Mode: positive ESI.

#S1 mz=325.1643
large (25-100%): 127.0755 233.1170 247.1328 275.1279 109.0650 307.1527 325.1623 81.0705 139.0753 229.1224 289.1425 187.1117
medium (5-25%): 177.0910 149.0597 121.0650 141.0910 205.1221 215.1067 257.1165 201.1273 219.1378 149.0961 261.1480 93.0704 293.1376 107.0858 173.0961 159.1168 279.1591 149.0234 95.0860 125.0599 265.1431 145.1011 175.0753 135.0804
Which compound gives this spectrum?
Likely formula C17H24O6 ([M+H]+, ion C17H25O6+). Estimated probability 0.86. Retention time: 394 s.
Peaks: 81.0705: C6H9+ | 93.0704: C7H9+ | 95.0860: C7H11+ | 107.0858: C8H11+ | 109.0650: C7H9O+ | 121.0650: C8H9O+ | 125.0599: C7H9O2+ | 127.0755: C7H11O2+ (C10H14O4 lost) | 135.0804: C9H11O+ (C8H14O5 lost) | 139.0753: C8H11O2+ (C9H14O4 lost) | 141.0910: C8H13O2+ (C9H12O4 lost) | 145.1011: C11H13+ (C6H12O6 lost) | 149.0234: C8H5O3+ (C9H20O3 lost) | 149.0597: C9H9O2+ (C8H16O4 lost) | 149.0961: C10H13O+ (C7H12O5 lost) | 159.1168: C12H15+ (C5H10O6 lost) | 173.0961: C12H13O+ (C5H12O5 lost) | 175.0753: C11H11O2+ (C6H14O4 lost) | 177.0910: C11H13O2+ (C6H12O4 lost) | 187.1117: C13H15O+ (C4H10O5 lost) | 201.1273: C14H17O+ (C3H8O5 lost) | 205.1221: C13H17O2+ (C4H8O4 lost) | 215.1067: C14H15O2+ (C3H10O4 lost) | 219.1378: C14H19O2+ (C3H6O4 lost) | 229.1224: C15H17O2+ (C2H8O4 lost) | 233.1170: C14H17O3+ (C3H8O3 lost) | 247.1328: C15H19O3+ (C2H6O3 lost) | 257.1165: C16H17O3+ (CH8O3 lost) | 261.1480: C16H21O3+ (CH2O2 + H2O lost) | 265.1431: C15H21O4+ (C2H4O2 lost) | 275.1279: C16H19O4+ (CH6O2 lost) | 279.1591: C16H23O4+ (CH2O2 lost) | 293.1376: C16H21O5+ (CH4O lost) | 325.1623: C17H25O6+ precursor

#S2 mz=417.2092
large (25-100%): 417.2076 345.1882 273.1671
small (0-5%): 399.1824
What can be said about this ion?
Likely formula C18H34O9 ([M+Na]+, ion C18H34NaO9+). Likely class: Carboxylic acids and derivatives. Estimated probability 0.93. Retention time: 395 s.
Peaks: 273.1671: C12H26NaO5+ (C6H8O4 lost) | 345.1882: C15H30NaO7+ (C3H4O2 lost) | 417.2076: C18H34NaO9+ precursor
Possible structures for C18H34O9 [M+Na]+ (probability): 15% O=C(O)CCOCCCOCCCOCCCOCCCOCCC(=O)O (in silico) | 8% C=CCOCCOCCOCCOCCOCCOCCOCCC(=O)O | 77% other

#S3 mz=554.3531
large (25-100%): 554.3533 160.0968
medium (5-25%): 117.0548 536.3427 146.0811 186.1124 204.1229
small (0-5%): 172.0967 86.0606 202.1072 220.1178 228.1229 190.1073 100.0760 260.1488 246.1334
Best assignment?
Likely formula C26H51NO11 ([M+H]+, ion C26H52NO11+). Estimated probability 0.87. Retention time: 396 s.
Peaks: 86.0606: C4H8NO+ | 117.0548: C5H9O3+ | 146.0811: C6H12NO3+ | 160.0968: C7H14NO3+ | 172.0967: C8H14NO3+ | 186.1124: C9H16NO3+ | 202.1072: C9H16NO4+ | 204.1229: C9H18NO4+ | 220.1178: C9H18NO5+ | 536.3427: C26H50NO10+ (H2O lost) | 554.3533: C26H52NO11+ precursor

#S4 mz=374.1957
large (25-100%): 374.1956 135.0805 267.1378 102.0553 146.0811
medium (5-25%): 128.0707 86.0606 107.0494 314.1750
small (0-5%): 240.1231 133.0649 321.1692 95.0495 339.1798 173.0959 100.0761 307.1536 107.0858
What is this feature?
Likely formula C21H27NO5 ([M+H]+, ion C21H28NO5+). Estimated probability 0.99. Retention time: 396 s.
Peaks: 86.0606: C4H8NO+ | 102.0553: C4H8NO2+ | 107.0494: C7H7O+ | 128.0707: C6H10NO2+ | 133.0649: C9H9O+ | 135.0805: C9H11O+ | 146.0811: C6H12NO3+ | 240.1231: C12H18NO4+ (C9H10O lost) | 267.1378: C18H19O2+ (C3H9NO3 lost) | 314.1750: C19H24NO3+ (C2H4O2 lost) | 374.1956: C21H28NO5+ precursor

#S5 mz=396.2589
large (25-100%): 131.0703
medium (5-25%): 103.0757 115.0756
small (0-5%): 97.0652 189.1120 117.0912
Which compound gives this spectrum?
Tentative composition C18H38NO8+. Estimated probability 0.65. Retention time: 396 s.
Peaks: 103.0757: C5H11O2+ | 115.0756: C6H11O2+ | 131.0703: C6H11O3+

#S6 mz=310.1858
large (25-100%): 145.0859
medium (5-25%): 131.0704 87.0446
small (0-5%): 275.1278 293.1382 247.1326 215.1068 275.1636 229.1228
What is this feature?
Likely formula C13H24O7 ([M+NH4]+, ion C13H28NO7+). Estimated probability 0.97. Retention time: 398 s.
Peaks: 87.0446: C4H7O2+ | 131.0704: C6H11O3+ (C7H17NO4 lost) | 145.0859: C7H13O3+ (C6H15NO4 lost)

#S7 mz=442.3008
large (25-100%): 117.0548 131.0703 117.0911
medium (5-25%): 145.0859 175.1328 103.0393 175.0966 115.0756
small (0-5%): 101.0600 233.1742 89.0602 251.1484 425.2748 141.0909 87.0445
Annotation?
Likely formula C20H40O9 ([M+NH4]+, ion C20H44NO9+). Estimated probability 0.92. Retention time: 399 s.
Peaks: 103.0393: C4H7O3+ | 115.0756: C6H11O2+ | 117.0548: C5H9O3+ | 117.0911: C6H13O2+ | 131.0703: C6H11O3+ | 145.0859: C7H13O3+ | 175.0966: C8H15O4+ | 175.1328: C9H19O3+

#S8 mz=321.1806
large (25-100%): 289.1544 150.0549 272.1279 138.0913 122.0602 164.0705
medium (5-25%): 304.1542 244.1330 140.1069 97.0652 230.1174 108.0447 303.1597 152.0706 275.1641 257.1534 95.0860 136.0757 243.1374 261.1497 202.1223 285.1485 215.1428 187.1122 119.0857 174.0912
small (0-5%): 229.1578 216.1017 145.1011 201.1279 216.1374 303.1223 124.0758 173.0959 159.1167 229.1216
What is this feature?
Composition C17H25N2O4+; not identified further. Estimated probability 0.99. Retention time: 400 s.
Peaks: 95.0860: C7H11+ | 97.0652: C6H9O+ | 108.0447: C6H6NO+ | 119.0857: C9H11+ | 122.0602: C7H8NO+ (C10H17NO3 lost) | 124.0758: C7H10NO+ (C10H15NO3 lost) | 136.0757: C8H10NO+ (C9H15NO3 lost) | 138.0913: C8H12NO+ (C9H13NO3 lost) | 140.1069: C8H14NO+ (C9H11NO3 lost) | 145.1011: C11H13+ (C6H12N2O4 lost) | 150.0549: C8H8NO2+ (C9H17NO2 lost) | 152.0706: C8H10NO2+ (C9H15NO2 lost) | 159.1167: C12H15+ (C5H10N2O4 lost) | 164.0705: C9H10NO2+ (C8H15NO2 lost) | 173.0959: C12H13O+ (C5H12N2O3 lost) | 174.0912: C11H12NO+ (C6H13NO3 lost) | 187.1122: C13H15O+ (C4H10N2O3 lost) | 201.1279: C14H17O+ (C3H8N2O3 lost) | 202.1223: C13H16NO+ (C4H9NO3 lost) | 215.1428: C15H19O+ (C2H6N2O3 lost) | 216.1017: C13H14NO2+ (C4H11NO2 lost) | 216.1374: C14H18NO+ (C3H7NO3 lost) | 229.1216: C15H17O2+ (C2H8N2O2 lost) | 230.1174: C14H16NO2+ (C3H9NO2 lost) | 243.1374: C16H19O2+ (CH6N2O2 lost) | 244.1330: C15H18NO2+ (C2H7NO2 lost) | 272.1279: C16H18NO3+ (CH7NO lost) | 289.1544: C16H21N2O3+ (CH4O lost) | 304.1542: C17H22NO4+ (NH3 lost)

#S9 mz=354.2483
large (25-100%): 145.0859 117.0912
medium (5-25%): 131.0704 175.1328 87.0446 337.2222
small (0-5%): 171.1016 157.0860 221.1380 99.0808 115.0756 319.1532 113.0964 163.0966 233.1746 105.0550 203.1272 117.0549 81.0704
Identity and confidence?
Likely formula C16H32O7 ([M+NH4]+, ion C16H36NO7+). Estimated probability 0.86. Retention time: 400 s.
Peaks: 87.0446: C4H7O2+ | 117.0912: C6H13O2+ | 131.0704: C6H11O3+ | 145.0859: C7H13O3+ | 157.0860: C8H13O3+ (C8H23NO4 lost) | 171.1016: C9H15O3+ (C7H21NO4 lost) | 175.1328: C9H19O3+ (C7H17NO4 lost) | 337.2222: C16H33O7+ (NH3 lost)

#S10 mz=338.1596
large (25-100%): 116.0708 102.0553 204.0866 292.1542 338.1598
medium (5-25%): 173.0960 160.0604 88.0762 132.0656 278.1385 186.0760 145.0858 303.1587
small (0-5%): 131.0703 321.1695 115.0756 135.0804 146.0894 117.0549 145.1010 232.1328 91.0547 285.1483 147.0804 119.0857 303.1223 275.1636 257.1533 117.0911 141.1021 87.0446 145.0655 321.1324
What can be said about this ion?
Composition C17H24NO6+; not identified further. Likely class: Carboxylic acids and derivatives. Estimated probability 1.00. Retention time: 400 s.
Peaks: 88.0762: C4H10NO+ | 102.0553: C4H8NO2+ | 116.0708: C5H10NO2+ | 131.0703: C6H11O3+ | 132.0656: C5H10NO3+ | 145.0858: C7H13O3+ (C10H11NO3 lost) | 160.0604: C6H10NO4+ (C11H14O2 lost) | 173.0960: C12H13O+ (C5H11NO5 lost) | 186.0760: C8H12NO4+ (C9H12O2 lost) | 204.0866: C8H14NO5+ (C9H10O lost) | 278.1385: C15H20NO4+ (C2H4O2 lost) | 292.1542: C16H22NO4+ (CH2O2 lost) | 338.1598: C17H24NO6+ precursor

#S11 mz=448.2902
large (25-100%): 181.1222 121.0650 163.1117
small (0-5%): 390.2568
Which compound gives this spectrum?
The ion is best explained as C22H42NO8+. Retention time: 402 s.
Peaks: 121.0650: C8H9O+ | 163.1117: C11H15O+ | 181.1222: C11H17O2+

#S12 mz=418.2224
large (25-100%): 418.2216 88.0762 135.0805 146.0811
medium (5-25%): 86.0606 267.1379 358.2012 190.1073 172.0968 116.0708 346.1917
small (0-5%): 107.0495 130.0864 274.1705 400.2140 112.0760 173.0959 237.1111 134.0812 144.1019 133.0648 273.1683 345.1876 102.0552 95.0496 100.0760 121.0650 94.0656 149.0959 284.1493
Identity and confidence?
Composition C23H32NO6+; not identified further. Estimated probability 0.99. Retention time: 403 s.
Peaks: 86.0606: C4H8NO+ | 88.0762: C4H10NO+ | 107.0495: C7H7O+ | 112.0760: C6H10NO+ | 116.0708: C5H10NO2+ | 130.0864: C6H12NO2+ | 134.0812: C5H12NO3+ | 135.0805: C9H11O+ | 146.0811: C6H12NO3+ | 172.0968: C8H14NO3+ | 173.0959: C12H13O+ | 190.1073: C8H16NO4+ | 267.1379: C18H19O2+ (C5H13NO4 lost) | 358.2012: C21H28NO4+ (C2H4O2 lost) | 418.2216: C23H32NO6+ precursor

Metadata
Source given for the study: environmental samples
Acquired on: Q Exactive
Preparation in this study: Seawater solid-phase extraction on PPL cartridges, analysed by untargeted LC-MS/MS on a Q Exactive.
Extract: PPL solid-phase extraction
Material: coastal sea water DOM
Study: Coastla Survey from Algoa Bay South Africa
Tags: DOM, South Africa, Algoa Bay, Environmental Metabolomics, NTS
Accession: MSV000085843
